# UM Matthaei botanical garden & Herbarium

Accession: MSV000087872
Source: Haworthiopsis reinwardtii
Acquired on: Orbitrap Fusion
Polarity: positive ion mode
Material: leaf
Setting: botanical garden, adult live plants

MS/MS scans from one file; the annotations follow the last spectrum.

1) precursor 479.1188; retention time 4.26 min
177.1631	25
317.0653	28
327.0484	44
329.0650	761	C17H13O7+
341.0641	23
355.0808	30
359.0755	999	C18H15O8+
369.0959	107	C20H17O7+
383.0755	608	C20H15O8+
395.0751	93	C21H15O8+
397.0927	41	C21H17O8+
407.0759	138	C22H15O8+
413.0861	251	C21H17O9+
425.0858	267	C22H17O9+
443.0963	237	C22H19O10+
461.1070	121	C22H21O11+
2) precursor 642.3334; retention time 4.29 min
85.0289	515	C4H5O2+
87.0082	85	C3H3O3+
95.0858	94	C7H11+
97.0286	230	C5H5O2+
97.1015	71	C7H13+
105.0185	999	C3H5O4+
109.0286	258	C6H5O2+
109.1011	202	C8H13+
123.1169	361	C9H15+
127.0389	760	C6H7O3+
137.1323	188	C10H17+
145.0494	496	C6H9O4+
151.0387	745	C8H7O3+
169.0493	102	C8H9O4+
179.1794	696	C13H23+
197.1897	972	C13H25O+
213.0387	100	C9H9O6+
231.0496	489	C9H11O7+
249.0606	461	C9H13O8+
295.0835	75
313.0933	59	C14H17O8+
458.0729	61
3) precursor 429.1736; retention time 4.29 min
185.0421	104	C6H10NaO5+
205.1198	263	C11H18NaO2+
249.1089	57	C12H18NaO4+
259.0793	34
267.1199	999	C12H20NaO5+
367.1722	592	C17H28NaO7+
411.1571	23
411.2054	53
429.1679	831
4) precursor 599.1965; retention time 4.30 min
141.0544	321	C7H9O3+
151.0054	37
151.0388	999	C8H7O3+
169.0482	50
181.0493	66	C9H9O4+
183.0643	67
231.0636	39
259.8376	40
279.0858	165	C14H15O6+
295.0812	103	C14H15O7+
313.0907	101	C14H17O8+
347.0950	90
368.3697	37
5) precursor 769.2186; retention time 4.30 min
313.0701	114	C17H13O6+
325.0702	52	C18H13O6+
341.0641	26
343.0807	794	C18H15O7+
353.1017	30
367.0807	416	C20H15O7+
381.0966	22
391.0806	100	C22H15O7+
397.0889	23
409.0911	999	C22H17O8+
427.1013	83	C22H19O9+
445.1131	44	C22H21O10+
505.1324	31
553.1334	41
571.1439	202	C28H27O13+
589.1544	218	C28H29O14+
607.1656	29
6) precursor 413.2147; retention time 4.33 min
203.0523	462	C6H12NaO6+
233.1511	135	C13H22NaO2+
413.2145	999	C19H34NaO8+ (precursor)
7) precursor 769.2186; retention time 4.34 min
85.0289	49	C4H5O2+
103.0392	32
127.0388	38
301.0700	35
313.0690	149
325.0704	423	C18H13O6+
343.0807	999	C18H15O7+
353.0995	23
367.0808	370	C20H15O7+
391.0806	78	C22H15O7+
397.0918	53	C21H17O8+
409.0911	835	C22H17O8+
427.1035	121	C22H19O9+
445.1119	128	C22H21O10+
487.1231	103	C24H23O11+
505.1300	28
571.1439	165	C28H27O13+
589.1556	195	C28H29O14+
607.1667	149	C28H31O15+
8) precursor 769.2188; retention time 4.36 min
85.0288	27
127.0391	45	C6H7O3+
301.0695	137	C16H13O6+
313.0702	999	C17H13O6+
325.0703	266	C18H13O6+
329.0665	55	C17H13O7+
339.0506	40
343.0806	376	C18H15O7+
367.0812	227	C20H15O7+
379.0807	460	C21H15O7+
381.0953	38
391.0794	107
397.0910	956	C21H17O8+
409.0909	591	C22H17O8+
427.1017	735	C22H19O9+
445.1117	260	C22H21O10+
463.1234	26
487.1204	104
541.1313	25
571.1428	71	C28H27O13+
589.1548	145	C28H29O14+
607.1643	294	C28H31O15+

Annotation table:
1 (479.1188): The ion is C22H23O12+. (p = 1.00)
2 (642.3334): Ion C28H52NO15+, likely [M+NH4]+ of C28H48O15; structure open. (p = 0.97)
3 (429.1736): Ion C18H30NaO10+, likely [M+Na]+ of C18H30O10; structure open. (p = 0.98)
4 (599.1965): Ion C27H35O15+, likely [M+H]+ of C27H34O15; structure open. Class: Tannins. (p = 0.94)
5 (769.2186): Ion C34H41O20+, likely [M+H]+ of C34H40O20; structure open. Class: Flavonoids. (p = 0.99)
6 (413.2147): The ion is C19H34NaO8+. (p = 0.98)
7 (769.2186): Ion C34H41O20+, likely [M+H]+ of C34H40O20; structure open. Class: Flavonoids.
8 (769.2188): Ion C34H41O20+, likely [M+H]+ of C34H40O20; structure open. Class: Flavonoids.
